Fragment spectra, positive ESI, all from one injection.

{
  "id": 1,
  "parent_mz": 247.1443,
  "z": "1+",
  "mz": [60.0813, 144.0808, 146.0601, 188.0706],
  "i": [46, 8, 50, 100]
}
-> Neutral losses: C3H9N (trimethylamine) to 188.0706. Putatively Hypaphorine (C14H18N2O2, [M+H]+): C[N+](C)(C)C(Cc1c[nH]c2ccccc12)C(=O)[O-]. RT = 72 s

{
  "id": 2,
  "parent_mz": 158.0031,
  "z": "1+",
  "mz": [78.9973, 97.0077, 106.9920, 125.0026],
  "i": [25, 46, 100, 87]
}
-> Not annotated. RT = 118 s

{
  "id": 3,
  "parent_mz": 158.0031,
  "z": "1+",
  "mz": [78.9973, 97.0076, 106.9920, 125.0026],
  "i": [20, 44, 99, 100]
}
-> Unknown. RT = 133 s

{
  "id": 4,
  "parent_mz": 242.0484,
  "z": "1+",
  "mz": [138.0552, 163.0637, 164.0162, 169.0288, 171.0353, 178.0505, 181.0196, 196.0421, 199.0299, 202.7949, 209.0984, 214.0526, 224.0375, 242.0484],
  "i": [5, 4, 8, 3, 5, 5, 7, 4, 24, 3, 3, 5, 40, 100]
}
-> Fragment formulas: 224.0375 C10H10NO3S+, 214.0526 C9H12NO3S+, 164.0162 C8H6NOS+. Ion C10H12NO4S+, likely [M+H]+ of C10H11NO4S; structure open. (p = 0.74). RT = 134 s

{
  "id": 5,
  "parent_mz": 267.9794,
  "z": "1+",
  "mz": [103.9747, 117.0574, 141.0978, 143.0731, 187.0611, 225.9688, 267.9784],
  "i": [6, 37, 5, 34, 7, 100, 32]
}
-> Unknown. RT = 144 s

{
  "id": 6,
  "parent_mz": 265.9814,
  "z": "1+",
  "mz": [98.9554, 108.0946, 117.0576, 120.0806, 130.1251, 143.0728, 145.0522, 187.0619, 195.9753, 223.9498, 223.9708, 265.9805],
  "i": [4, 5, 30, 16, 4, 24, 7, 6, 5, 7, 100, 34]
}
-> Fragment formulas: 223.9708 C9H7BrNO+, 195.9753 C8H7BrN+. Ion C11H9BrNO2+, likely [M+H]+ of C11H8BrNO2; structure open. (p = 0.71). RT = 145 s

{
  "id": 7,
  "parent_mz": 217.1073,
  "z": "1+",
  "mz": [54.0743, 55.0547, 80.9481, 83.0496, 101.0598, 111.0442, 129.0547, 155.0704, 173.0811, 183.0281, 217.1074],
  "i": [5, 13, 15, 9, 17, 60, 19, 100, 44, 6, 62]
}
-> Peaks explained: 173.0811 C8H13O4+, 155.0704 C8H11O3+, 129.0547 C6H9O3+, 111.0442 C6H7O2+. Ion C10H17O5+, likely [M+H]+ of C10H16O5; structure open. (p = 0.80). RT = 147 s.
Candidates, with the chance of each: 0.30 Lactone G (AA-DEG), O=C1CCCCC(=O)OCCOCCO1 as [M+H]+; 0.17 bis(2-hydroxyethyl) hexanedioate, O=C(CCCCC(=O)OCCO)OCCO as [M+H-H2O]+; 0.53 other

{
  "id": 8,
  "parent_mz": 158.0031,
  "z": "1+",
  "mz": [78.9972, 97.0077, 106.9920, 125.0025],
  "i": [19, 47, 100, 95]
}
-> Unassigned. RT = 149 s

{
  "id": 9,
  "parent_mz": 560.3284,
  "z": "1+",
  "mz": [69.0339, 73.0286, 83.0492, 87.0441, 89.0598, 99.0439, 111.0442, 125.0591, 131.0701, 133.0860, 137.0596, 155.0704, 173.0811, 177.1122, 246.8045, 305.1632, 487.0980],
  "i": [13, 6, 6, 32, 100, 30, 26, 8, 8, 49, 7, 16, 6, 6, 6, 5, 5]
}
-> Main product ions: 133.0860 C6H13O3+, 89.0598 C4H9O2+, 87.0441 C4H7O2+. Ion C24H50NO13+, likely [M+NH4]+ of C24H46O13; structure open. (p = 0.97). RT = 149 s

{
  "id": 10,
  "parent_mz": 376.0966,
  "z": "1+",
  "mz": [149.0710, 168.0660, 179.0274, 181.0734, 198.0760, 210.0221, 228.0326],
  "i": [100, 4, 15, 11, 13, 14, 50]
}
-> Peaks explained: 228.0326 C9H10NO4S+, 149.0710 C8H9N2O+. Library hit: O=C(O)c1cnc(CS(=O)c2nc3cc(OC)ccc3[nH]2)c(C)c1OC; C17H17N3O5S; [M+H]+. RT = 150 s

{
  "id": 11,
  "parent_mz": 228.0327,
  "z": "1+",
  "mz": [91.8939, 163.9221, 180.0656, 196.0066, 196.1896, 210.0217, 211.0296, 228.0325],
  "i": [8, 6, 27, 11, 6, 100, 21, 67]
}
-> Fragments: 210.0217 C9H8NO3S+, 196.0066 C8H6NO3S+, 180.0656 C9H10NO3+. The ion is C9H10NO4S+. (p = 0.98). RT = 151 s

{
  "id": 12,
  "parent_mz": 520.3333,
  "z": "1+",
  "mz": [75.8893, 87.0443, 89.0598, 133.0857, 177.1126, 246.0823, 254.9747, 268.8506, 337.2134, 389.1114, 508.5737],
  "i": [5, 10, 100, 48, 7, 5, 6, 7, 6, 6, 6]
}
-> Fragment formulas: 177.1126 C8H17O4+, 133.0857 C6H13O3+, 89.0598 C4H9O2+, 87.0443 C4H7O2+. undecaethylene glycol, OCCOCCOCCOCCOCCOCCOCCOCCOCCOCCOCCO; C22H46O12, [M+NH4]+. No standard was run. Likely class: Organooxygen compounds. (p = 0.93). RT = 152 s.
Candidates for C22H46O12 [M+NH4]+, with the chance of each: 0.93 undecaethylene glycol, OCCOCCOCCOCCOCCOCCOCCOCCOCCOCCOCCO; 0.07 other

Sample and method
Source: Homo sapiens
Instrument: Q Exactive
Study design: Untargeted LC-MS/MS profiling of plasma from patients with osteoarthritis. The runs are individual patient samples together with pooled QC and blanks, with no comparison groups.
Clinical group: osteoarthritis
Material: plasma
Title: 05122022 Osteoarthritis plasma
Tags: plasma, arthritis
